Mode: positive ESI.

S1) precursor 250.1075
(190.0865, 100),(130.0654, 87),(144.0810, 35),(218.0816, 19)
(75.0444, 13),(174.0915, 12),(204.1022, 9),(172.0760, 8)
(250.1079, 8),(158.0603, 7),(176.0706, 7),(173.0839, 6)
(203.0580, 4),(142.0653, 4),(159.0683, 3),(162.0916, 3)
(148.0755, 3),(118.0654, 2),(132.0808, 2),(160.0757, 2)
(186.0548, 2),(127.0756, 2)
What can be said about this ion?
C13H16NO4+; most likely C13H15NO4 as [M+H]+. No structure assigned. RT 348 s.
Peak formulas, by exact mass: 75.0444 C3H7O2+; 130.0654 C9H8N+; 144.0810 C10H10N+; 158.0603 C10H8NO+ (loss of C3H8O3); 172.0760 C11H10NO+ (loss of C2H6O3); 174.0915 C11H12NO+ (loss of C2H4O3); 176.0706 C10H10NO2+ (loss of C3H6O2); 190.0865 C11H12NO2+ (loss of C2H4O2); 204.1022 C12H14NO2+ (loss of CH2O2); 218.0816 C12H12NO3+ (loss of CH4O); 250.1079 precursor

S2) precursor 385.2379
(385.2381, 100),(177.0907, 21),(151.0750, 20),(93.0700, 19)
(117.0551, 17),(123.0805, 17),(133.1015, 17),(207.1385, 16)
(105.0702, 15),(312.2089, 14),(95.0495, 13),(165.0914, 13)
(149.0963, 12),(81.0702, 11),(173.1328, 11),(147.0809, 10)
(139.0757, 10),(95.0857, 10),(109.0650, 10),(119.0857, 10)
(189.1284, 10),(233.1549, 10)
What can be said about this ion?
Ion formula C24H33O4+; adduct and structure open. RT 351 s.
Peak formulas, by exact mass: 81.0702 C6H9+; 93.0700 C7H9+; 95.0495 C6H7O+; 95.0857 C7H11+; 105.0702 C8H9+; 109.0650 C7H9O+; 117.0551 C5H9O3+; 119.0857 C9H11+; 123.0805 C8H11O+; 133.1015 C10H13+; 139.0757 C8H11O2+; 147.0809 C10H11O+; 149.0963 C10H13O+; 151.0750 C9H11O2+; 165.0914 C10H13O2+; 173.1328 C13H17+; 177.0907 C11H13O2+; 189.1284 C13H17O+; 207.1385 C13H19O2+; 233.1549 C15H21O2+; 312.2089 C21H28O2+•; 385.2381 precursor

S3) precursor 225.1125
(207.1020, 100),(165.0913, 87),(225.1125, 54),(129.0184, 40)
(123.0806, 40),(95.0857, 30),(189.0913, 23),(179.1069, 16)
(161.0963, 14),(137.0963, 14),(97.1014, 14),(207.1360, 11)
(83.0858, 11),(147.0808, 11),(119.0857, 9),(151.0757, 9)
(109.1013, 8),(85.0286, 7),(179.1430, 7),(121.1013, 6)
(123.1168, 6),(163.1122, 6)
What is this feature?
Ion formula C12H17O4+; adduct and structure open. RT 353 s.
Peak formulas, by exact mass: 83.0858 C6H11+; 85.0286 C4H5O2+; 95.0857 C7H11+; 97.1014 C7H13+; 109.1013 C8H13+; 119.0857 C9H11+; 121.1013 C9H13+; 123.0806 C8H11O+; 123.1168 C9H15+; 129.0184 C5H5O4+ (loss of C7H12); 137.0963 C9H13O+ (loss of C3H4O3); 147.0808 C10H11O+ (loss of C2H6O3); 151.0757 C9H11O2+ (loss of C3H6O2); 161.0963 C11H13O+ (loss of CH2O2 + H2O); 163.1122 C11H15O+ (loss of CH2O3); 165.0913 C10H13O2+ (loss of C2H4O2); 179.1069 C11H15O2+ (loss of CH2O2); 189.0913 C12H13O2+ (loss of 2 H2O); 207.1020 C12H15O3+ (loss of H2O); 225.1125 precursor

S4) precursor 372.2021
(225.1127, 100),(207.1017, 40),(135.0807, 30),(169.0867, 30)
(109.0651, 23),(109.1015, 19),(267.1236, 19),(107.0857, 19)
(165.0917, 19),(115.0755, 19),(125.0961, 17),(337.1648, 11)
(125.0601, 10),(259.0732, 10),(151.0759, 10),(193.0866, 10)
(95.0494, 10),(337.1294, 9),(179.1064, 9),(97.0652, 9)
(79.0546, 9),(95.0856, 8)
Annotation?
Best ion formula, uncertain: C18H30NO7+. RT 354 s.
Peak formulas, by exact mass: 79.0546 C6H7+; 95.0494 C6H7O+; 95.0856 C7H11+; 97.0652 C6H9O+; 107.0857 C8H11+; 109.0651 C7H9O+; 109.1015 C8H13+; 115.0755 C6H11O2+; 125.0601 C7H9O2+; 125.0961 C8H13O+; 135.0807 C9H11O+; 151.0759 C9H11O2+; 165.0917 C10H13O2+; 169.0867 C9H13O3+; 179.1064 C11H15O2+; 193.0866 C11H13O3+; 207.1017 C12H15O3+; 225.1127 C12H17O4+; 267.1236 C14H19O5+; 337.1648 C18H25O6+ (loss of H2O + NH3)

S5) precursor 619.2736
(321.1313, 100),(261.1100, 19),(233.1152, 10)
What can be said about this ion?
Ion formula C30H44NaO12+; adduct and structure open. RT 359 s.
Peak formulas, by exact mass: 233.1152 C12H18NaO3+; 261.1100 C13H18NaO4+; 321.1313 C15H22NaO6+

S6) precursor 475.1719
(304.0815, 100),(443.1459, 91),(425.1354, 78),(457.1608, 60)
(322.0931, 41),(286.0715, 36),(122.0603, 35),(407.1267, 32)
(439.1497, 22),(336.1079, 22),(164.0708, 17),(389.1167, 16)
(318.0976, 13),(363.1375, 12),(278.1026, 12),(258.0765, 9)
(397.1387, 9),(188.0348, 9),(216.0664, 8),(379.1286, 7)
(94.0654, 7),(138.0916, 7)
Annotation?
C23H27N2O9+; most likely C23H26N2O9 as [M+H]+. No structure assigned. RT 361 s.
Peak formulas, by exact mass: 94.0654 C6H8N+; 122.0603 C7H8NO+; 138.0916 C8H12NO+; 164.0708 C9H10NO2+; 188.0348 C10H6NO3+; 216.0664 C12H10NO3+; 258.0765 C14H12NO4+; 278.1026 C14H16NO5+; 286.0715 C15H12NO5+; 304.0815 C15H14NO6+; 318.0976 C16H16NO6+; 322.0931 C15H16NO7+; 336.1079 C16H18NO7+; 379.1286 C21H19N2O5+ (loss of C2H8O4); 397.1387 C21H21N2O6+ (loss of C2H6O3); 425.1354 C22H21N2O7+ (loss of CH6O2); 439.1497 C23H23N2O7+ (loss of 2 H2O); 443.1459 C22H23N2O8+ (loss of CH4O); 457.1608 C23H25N2O8+ (loss of H2O)

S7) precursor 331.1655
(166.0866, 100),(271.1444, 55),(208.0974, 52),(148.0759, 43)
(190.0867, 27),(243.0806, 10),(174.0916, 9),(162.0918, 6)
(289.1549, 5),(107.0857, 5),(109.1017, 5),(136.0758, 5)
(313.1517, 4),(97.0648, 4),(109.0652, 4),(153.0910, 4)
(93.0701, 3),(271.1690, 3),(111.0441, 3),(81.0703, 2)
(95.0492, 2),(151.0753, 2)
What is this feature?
Best ion formula, uncertain: C18H23N2O4+. RT 362 s.
Peak formulas, by exact mass: 97.0648 C6H9O+; 107.0857 C8H11+; 109.1017 C8H13+; 136.0758 C8H10NO+; 148.0759 C9H10NO+; 162.0918 C10H12NO+; 166.0866 C9H12NO2+; 174.0916 C11H12NO+; 190.0867 C11H12NO2+; 208.0974 C11H14NO3+; 271.1444 C16H19N2O2+ (loss of C2H4O2); 289.1549 C16H21N2O3+ (loss of C2H2O)

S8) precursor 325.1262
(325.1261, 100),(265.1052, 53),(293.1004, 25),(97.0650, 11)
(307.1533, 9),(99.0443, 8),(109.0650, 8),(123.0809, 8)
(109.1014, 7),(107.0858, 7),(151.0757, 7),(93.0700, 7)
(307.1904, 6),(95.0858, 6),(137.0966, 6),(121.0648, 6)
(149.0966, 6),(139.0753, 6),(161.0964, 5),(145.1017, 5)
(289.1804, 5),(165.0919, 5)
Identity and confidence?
C14H22NaO7+; most likely C14H22O7 as [M+Na]+. No structure assigned. RT 363 s.
Peak formulas, by exact mass: 93.0700 C7H9+; 95.0858 C7H11+; 97.0650 C6H9O+; 99.0443 C5H7O2+; 107.0858 C8H11+; 109.0650 C7H9O+; 109.1014 C8H13+; 121.0648 C8H9O+; 123.0809 C8H11O+; 137.0966 C9H13O+; 139.0753 C8H11O2+; 145.1017 C11H13+; 149.0966 C10H13O+; 151.0757 C9H11O2+; 161.0964 C11H13O+; 165.0919 C10H13O2+; 265.1052 C12H18NaO5+ (loss of C2H4O2); 293.1004 C13H18NaO6+ (loss of CH4O); 325.1261 precursor

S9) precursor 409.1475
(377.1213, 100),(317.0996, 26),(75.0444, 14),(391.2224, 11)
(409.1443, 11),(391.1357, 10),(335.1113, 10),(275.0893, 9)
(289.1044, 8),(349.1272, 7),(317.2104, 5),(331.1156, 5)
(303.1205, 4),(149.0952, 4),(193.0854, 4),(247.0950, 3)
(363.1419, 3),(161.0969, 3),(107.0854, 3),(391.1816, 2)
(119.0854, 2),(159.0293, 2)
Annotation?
C18H26NaO9+; most likely C18H26O9 as [M+Na]+. No structure assigned. RT 367 s.
Peak formulas, by exact mass: 75.0444 C3H7O2+; 275.0893 C13H16NaO5+; 289.1044 C14H18NaO5+; 303.1205 C15H20NaO5+; 317.0996 C15H18NaO6+ (loss of C3H8O3); 331.1156 C16H20NaO6+ (loss of C2H6O3); 335.1113 C15H20NaO7+ (loss of C3H6O2); 349.1272 C16H22NaO7+ (loss of C2H4O2); 377.1213 C17H22NaO8+ (loss of CH4O); 391.1357 C18H24NaO8+ (loss of H2O); 409.1443 precursor

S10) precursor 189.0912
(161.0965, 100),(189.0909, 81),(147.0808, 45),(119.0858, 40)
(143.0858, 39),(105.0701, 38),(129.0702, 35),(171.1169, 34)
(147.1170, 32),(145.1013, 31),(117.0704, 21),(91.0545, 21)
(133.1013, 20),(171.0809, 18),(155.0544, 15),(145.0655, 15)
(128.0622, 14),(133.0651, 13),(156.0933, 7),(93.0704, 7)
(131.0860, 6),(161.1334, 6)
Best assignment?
Ion formula C12H13O2+; adduct and structure open. RT 371 s.
Peak formulas, by exact mass: 91.0545 C7H7+ (loss of C5H6O2); 93.0704 C7H9+ (loss of C5H4O2); 105.0701 C8H9+ (loss of C4H4O2); 117.0704 C9H9+ (loss of C3H4O2); 119.0858 C9H11+ (loss of C3H2O2); 128.0622 C10H8+•; 129.0702 C10H9+ (loss of C2H4O2); 131.0860 C10H11+ (loss of C2H2O2); 133.0651 C9H9O+ (loss of C3H4O); 133.1013 C10H13+ (loss of C2O2); 143.0858 C11H11+ (loss of CH2O2); 145.0655 C10H9O+ (loss of C2H4O); 145.1013 C11H13+ (loss of CO2); 147.0808 C10H11O+ (loss of C2H2O); 161.0965 C11H13O+ (loss of CO); 171.0809 C12H11O+ (loss of H2O); 189.0909 precursor

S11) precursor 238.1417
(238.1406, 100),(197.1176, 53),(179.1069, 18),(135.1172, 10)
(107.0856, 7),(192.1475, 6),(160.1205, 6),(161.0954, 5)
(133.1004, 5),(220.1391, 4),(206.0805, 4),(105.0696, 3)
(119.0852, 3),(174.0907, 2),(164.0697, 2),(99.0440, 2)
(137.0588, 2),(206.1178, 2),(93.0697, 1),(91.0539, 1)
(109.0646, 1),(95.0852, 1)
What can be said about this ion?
C11H21NNaO3+; most likely C11H21NO3 as [M+Na]+. No structure assigned. Another ion of the same compound would help confirm this. RT 391 s.
Peak formulas, by exact mass: 105.0696 C8H9+; 107.0856 C8H11+; 119.0852 C9H11+; 135.1172 C10H15+; 179.1069 C11H15O2+ (loss of H6NNaO); 197.1176 C11H17O3+ (loss of H4NNa); 238.1406 precursor

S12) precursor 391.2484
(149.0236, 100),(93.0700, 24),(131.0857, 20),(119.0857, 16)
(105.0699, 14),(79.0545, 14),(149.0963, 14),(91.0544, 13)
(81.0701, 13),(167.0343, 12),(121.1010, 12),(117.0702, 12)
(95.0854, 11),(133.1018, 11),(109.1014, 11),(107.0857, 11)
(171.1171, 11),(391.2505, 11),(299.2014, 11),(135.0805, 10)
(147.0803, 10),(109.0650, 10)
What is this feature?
Ion formula C23H35O5+; adduct and structure open. RT 399 s.
Peak formulas, by exact mass: 79.0545 C6H7+; 81.0701 C6H9+; 91.0544 C7H7+; 93.0700 C7H9+; 95.0854 C7H11+; 105.0699 C8H9+; 107.0857 C8H11+; 109.0650 C7H9O+; 109.1014 C8H13+; 117.0702 C9H9+; 119.0857 C9H11+; 121.1010 C9H13+; 131.0857 C10H11+; 133.1018 C10H13+; 135.0805 C9H11O+; 147.0803 C10H11O+; 149.0236 C8H5O3+; 149.0963 C10H13O+; 167.0343 C8H7O4+; 171.1171 C13H15+; 299.2014 C20H27O2+ (loss of C3H8O3); 391.2505 precursor

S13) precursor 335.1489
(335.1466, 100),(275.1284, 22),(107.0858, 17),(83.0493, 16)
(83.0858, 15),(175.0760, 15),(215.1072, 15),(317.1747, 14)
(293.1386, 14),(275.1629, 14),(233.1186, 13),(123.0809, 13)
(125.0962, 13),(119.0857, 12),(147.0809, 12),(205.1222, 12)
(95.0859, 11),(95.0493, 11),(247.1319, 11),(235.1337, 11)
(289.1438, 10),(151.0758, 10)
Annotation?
Ion formula C18H23O6+; adduct and structure open. RT 399 s.
Peak formulas, by exact mass: 83.0493 C5H7O+; 83.0858 C6H11+; 95.0493 C6H7O+; 95.0859 C7H11+; 107.0858 C8H11+; 119.0857 C9H11+; 123.0809 C8H11O+; 125.0962 C8H13O+; 147.0809 C10H11O+; 151.0758 C9H11O2+; 175.0760 C11H11O2+; 205.1222 C13H17O2+; 215.1072 C14H15O2+; 235.1337 C14H19O3+; 275.1284 C16H19O4+ (loss of C2H4O2); 289.1438 C17H21O4+ (loss of CH2O2); 293.1386 C16H21O5+ (loss of C2H2O); 335.1466 precursor

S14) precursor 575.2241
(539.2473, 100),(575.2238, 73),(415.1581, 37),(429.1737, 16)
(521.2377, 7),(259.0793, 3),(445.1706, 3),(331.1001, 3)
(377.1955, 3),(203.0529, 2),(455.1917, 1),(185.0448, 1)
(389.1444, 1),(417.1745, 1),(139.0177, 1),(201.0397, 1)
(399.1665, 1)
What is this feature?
Not annotated. RT 401 s.

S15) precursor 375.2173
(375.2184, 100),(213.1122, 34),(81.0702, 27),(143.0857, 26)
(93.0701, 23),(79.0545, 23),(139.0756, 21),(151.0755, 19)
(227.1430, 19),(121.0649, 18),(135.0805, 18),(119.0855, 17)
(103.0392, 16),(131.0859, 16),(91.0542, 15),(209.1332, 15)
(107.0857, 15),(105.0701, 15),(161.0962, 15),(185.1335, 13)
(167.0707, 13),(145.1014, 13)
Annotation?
Ion formula C22H31O5+; adduct and structure open. RT 401 s.
Peak formulas, by exact mass: 79.0545 C6H7+; 81.0702 C6H9+; 91.0542 C7H7+; 93.0701 C7H9+; 103.0392 C4H7O3+; 105.0701 C8H9+; 107.0857 C8H11+; 119.0855 C9H11+; 121.0649 C8H9O+; 131.0859 C10H11+; 135.0805 C9H11O+; 139.0756 C8H11O2+; 143.0857 C11H11+; 145.1014 C11H13+; 151.0755 C9H11O2+; 161.0962 C11H13O+; 167.0707 C9H11O3+; 185.1335 C14H17+; 209.1332 C16H17+; 213.1122 C11H17O4+; 227.1430 C16H19O+; 375.2184 precursor

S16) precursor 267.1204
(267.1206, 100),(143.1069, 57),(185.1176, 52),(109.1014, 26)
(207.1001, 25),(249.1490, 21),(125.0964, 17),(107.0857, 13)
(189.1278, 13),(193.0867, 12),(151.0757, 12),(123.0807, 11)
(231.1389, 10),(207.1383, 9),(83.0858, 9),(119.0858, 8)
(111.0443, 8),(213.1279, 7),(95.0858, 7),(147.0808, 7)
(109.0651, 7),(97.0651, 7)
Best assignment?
C12H20NaO5+; most likely C12H20O5 as [M+Na]+. No structure assigned. RT 407 s.
Peak formulas, by exact mass: 83.0858 C6H11+; 95.0858 C7H11+; 97.0651 C6H9O+; 107.0857 C8H11+; 109.0651 C7H9O+; 109.1014 C8H13+; 111.0443 C6H7O2+; 119.0858 C9H11+; 123.0807 C8H11O+; 125.0964 C8H13O+; 143.1069 C8H15O2+; 147.0808 C10H11O+; 151.0757 C9H11O2+; 185.1176 C10H17O3+ (loss of C2H3NaO2); 193.0867 C11H13O3+ (loss of CH7NaO2); 207.1001 C10H16NaO3+ (loss of C2H4O2); 267.1206 precursor

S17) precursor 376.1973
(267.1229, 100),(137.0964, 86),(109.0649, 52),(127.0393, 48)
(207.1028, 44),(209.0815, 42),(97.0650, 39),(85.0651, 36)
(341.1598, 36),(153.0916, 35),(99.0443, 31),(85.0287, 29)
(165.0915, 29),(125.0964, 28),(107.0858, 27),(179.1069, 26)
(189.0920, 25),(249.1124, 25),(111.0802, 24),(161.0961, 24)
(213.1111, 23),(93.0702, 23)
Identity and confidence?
C17H30NO8+; most likely C17H26O8 as [M+NH4]+. No structure assigned. RT 408 s.
Peak formulas, by exact mass: 85.0287 C4H5O2+; 85.0651 C5H9O+; 93.0702 C7H9+; 97.0650 C6H9O+; 99.0443 C5H7O2+; 107.0858 C8H11+; 109.0649 C7H9O+; 111.0802 C7H11O+; 125.0964 C8H13O+; 127.0393 C6H7O3+; 137.0964 C9H13O+; 153.0916 C9H13O2+; 161.0961 C11H13O+; 165.0915 C10H13O2+; 179.1069 C11H15O2+; 189.0920 C12H13O2+; 249.1124 C14H17O4+; 267.1229 C14H19O5+; 341.1598 C17H25O7+ (loss of H2O + NH3)

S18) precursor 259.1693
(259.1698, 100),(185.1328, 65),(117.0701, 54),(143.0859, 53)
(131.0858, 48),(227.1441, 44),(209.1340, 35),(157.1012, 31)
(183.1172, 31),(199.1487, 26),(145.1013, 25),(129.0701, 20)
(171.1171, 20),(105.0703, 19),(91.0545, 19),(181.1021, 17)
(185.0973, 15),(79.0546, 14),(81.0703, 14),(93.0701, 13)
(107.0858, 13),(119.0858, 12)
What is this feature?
Ion formula C17H23O2+; adduct and structure open. RT 412 s.
Peak formulas, by exact mass: 79.0546 C6H7+; 81.0703 C6H9+; 91.0545 C7H7+; 93.0701 C7H9+; 105.0703 C8H9+; 107.0858 C8H11+; 117.0701 C9H9+; 119.0858 C9H11+; 129.0701 C10H9+; 131.0858 C10H11+; 143.0859 C11H11+; 145.1013 C11H13+; 157.1012 C12H13+; 171.1171 C13H15+ (loss of C4H8O2); 181.1021 C14H13+ (loss of C3H10O2); 183.1172 C14H15+ (loss of C3H8O2); 185.0973 C13H13O+ (loss of C4H10O); 185.1328 C14H17+ (loss of C3H6O2); 199.1487 C15H19+ (loss of C2H4O2); 227.1441 C16H19O+ (loss of CH4O); 259.1698 precursor

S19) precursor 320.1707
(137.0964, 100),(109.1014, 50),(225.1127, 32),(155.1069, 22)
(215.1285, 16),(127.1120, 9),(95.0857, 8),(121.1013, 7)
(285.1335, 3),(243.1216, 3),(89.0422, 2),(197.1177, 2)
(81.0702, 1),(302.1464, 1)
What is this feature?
Ion formula C14H26NO7+; adduct and structure open. RT 419 s.
Peak formulas, by exact mass: 95.0857 C7H11+; 109.1014 C8H13+; 121.1013 C9H13+; 127.1120 C8H15O+; 137.0964 C9H13O+; 155.1069 C9H15O2+; 215.1285 C11H19O4+; 225.1127 C12H17O4+ (loss of C2H9NO3)

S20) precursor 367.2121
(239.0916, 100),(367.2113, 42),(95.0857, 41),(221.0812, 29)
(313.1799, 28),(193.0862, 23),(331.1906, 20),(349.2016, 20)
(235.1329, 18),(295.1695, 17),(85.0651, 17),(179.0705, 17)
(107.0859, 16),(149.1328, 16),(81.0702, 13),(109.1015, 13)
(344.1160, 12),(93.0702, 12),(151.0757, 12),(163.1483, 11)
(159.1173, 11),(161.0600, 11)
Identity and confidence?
Best ion formula, uncertain: C20H31O6+. RT 430 s.
Peak formulas, by exact mass: 81.0702 C6H9+; 85.0651 C5H9O+; 93.0702 C7H9+; 95.0857 C7H11+; 107.0859 C8H11+; 109.1015 C8H13+; 149.1328 C11H17+; 151.0757 C9H11O2+; 159.1173 C12H15+; 161.0600 C10H9O2+; 163.1483 C12H19+; 179.0705 C10H11O3+; 193.0862 C11H13O3+; 221.0812 C12H13O4+; 235.1329 C14H19O3+; 239.0916 C12H15O5+; 295.1695 C20H23O2+ (loss of H8O4); 313.1799 C20H25O3+ (loss of 3 H2O); 331.1906 C20H27O4+ (loss of 2 H2O); 349.2016 C20H29O5+ (loss of H2O); 367.2113 precursor

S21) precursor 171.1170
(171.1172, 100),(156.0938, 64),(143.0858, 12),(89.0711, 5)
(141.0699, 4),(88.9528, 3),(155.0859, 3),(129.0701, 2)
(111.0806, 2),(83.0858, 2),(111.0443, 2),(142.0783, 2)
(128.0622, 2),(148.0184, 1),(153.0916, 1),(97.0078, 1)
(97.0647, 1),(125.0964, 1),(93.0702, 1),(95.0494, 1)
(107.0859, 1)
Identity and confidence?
Ion formula C13H15+; adduct and structure open. RT 432 s.
Peak formulas, by exact mass: 141.0699 C11H9+ (loss of C2H6); 143.0858 C11H11+ (loss of C2H4); 156.0938 C12H12+•; 171.1172 precursor

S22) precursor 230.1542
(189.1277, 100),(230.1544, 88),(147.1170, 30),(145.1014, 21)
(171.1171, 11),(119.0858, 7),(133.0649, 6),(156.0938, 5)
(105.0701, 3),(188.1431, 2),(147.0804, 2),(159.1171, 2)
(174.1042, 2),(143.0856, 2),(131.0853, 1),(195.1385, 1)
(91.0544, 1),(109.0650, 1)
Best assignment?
Ion formula C15H20NO+; adduct and structure open. RT 433 s.
Peak formulas, by exact mass: 119.0858 C9H11+; 133.0649 C9H9O+ (loss of C6H11N); 145.1014 C11H13+ (loss of C4H7NO); 147.1170 C11H15+ (loss of C4H5NO); 171.1171 C13H15+ (loss of C2H5NO); 189.1277 C13H17O+ (loss of C2H3N); 230.1544 precursor

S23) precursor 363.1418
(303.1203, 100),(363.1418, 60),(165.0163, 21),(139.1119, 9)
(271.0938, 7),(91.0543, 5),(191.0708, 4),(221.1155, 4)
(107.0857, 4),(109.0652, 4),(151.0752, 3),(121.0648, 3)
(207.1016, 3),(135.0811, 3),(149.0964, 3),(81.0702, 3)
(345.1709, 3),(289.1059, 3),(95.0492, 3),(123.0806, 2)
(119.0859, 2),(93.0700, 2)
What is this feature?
C17H24NaO7+; most likely C17H24O7 as [M+Na]+. No structure assigned. RT 436 s.
Peak formulas, by exact mass: 91.0543 C7H7+; 139.1119 C9H15O+; 165.0163 C6H6NaO4+; 191.0708 C11H11O3+; 271.0938 C14H16NaO4+ (loss of C3H8O3); 303.1203 C15H20NaO5+ (loss of C2H4O2); 363.1418 precursor

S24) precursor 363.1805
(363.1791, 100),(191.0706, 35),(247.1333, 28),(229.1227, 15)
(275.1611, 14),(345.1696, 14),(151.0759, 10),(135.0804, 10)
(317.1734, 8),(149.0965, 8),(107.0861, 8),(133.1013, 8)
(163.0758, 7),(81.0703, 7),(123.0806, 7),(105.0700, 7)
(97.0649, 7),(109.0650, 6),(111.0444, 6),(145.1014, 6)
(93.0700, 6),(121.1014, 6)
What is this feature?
Ion formula C20H27O6+; adduct and structure open. RT 439 s.
Peak formulas, by exact mass: 81.0703 C6H9+; 93.0700 C7H9+; 97.0649 C6H9O+; 105.0700 C8H9+; 107.0861 C8H11+; 109.0650 C7H9O+; 111.0444 C6H7O2+; 121.1014 C9H13+; 123.0806 C8H11O+; 133.1013 C10H13+; 135.0804 C9H11O+; 145.1014 C11H13+; 149.0965 C10H13O+; 151.0759 C9H11O2+; 163.0758 C10H11O2+; 191.0706 C11H11O3+; 229.1227 C15H17O2+; 247.1333 C15H19O3+; 345.1696 C20H25O5+ (loss of H2O); 363.1791 precursor

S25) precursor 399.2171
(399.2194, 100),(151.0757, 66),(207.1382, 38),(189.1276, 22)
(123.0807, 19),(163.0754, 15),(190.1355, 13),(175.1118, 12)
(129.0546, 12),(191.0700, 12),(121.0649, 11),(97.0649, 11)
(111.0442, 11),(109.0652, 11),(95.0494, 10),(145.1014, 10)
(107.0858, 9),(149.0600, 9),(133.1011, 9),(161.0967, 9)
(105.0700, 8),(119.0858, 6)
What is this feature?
Ion formula C24H31O5+; adduct and structure open. RT 445 s.
Peak formulas, by exact mass: 95.0494 C6H7O+; 97.0649 C6H9O+; 105.0700 C8H9+; 107.0858 C8H11+; 109.0652 C7H9O+; 111.0442 C6H7O2+; 119.0858 C9H11+; 121.0649 C8H9O+; 123.0807 C8H11O+; 129.0546 C6H9O3+; 133.1011 C10H13+; 145.1014 C11H13+; 149.0600 C9H9O2+; 151.0757 C9H11O2+; 161.0967 C11H13O+; 163.0754 C10H11O2+; 175.1118 C12H15O+; 189.1276 C13H17O+; 190.1355 C13H18O+•; 191.0700 C11H11O3+; 207.1382 C13H19O2+; 399.2194 precursor

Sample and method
Organism or sample type: Pseudo-nitzschia delicatissima
Acquired on: Q-Exactive
Material: culture dissolved organic matter
Extract: unfiltered
Title: Pseudonitzschia Metabolomes
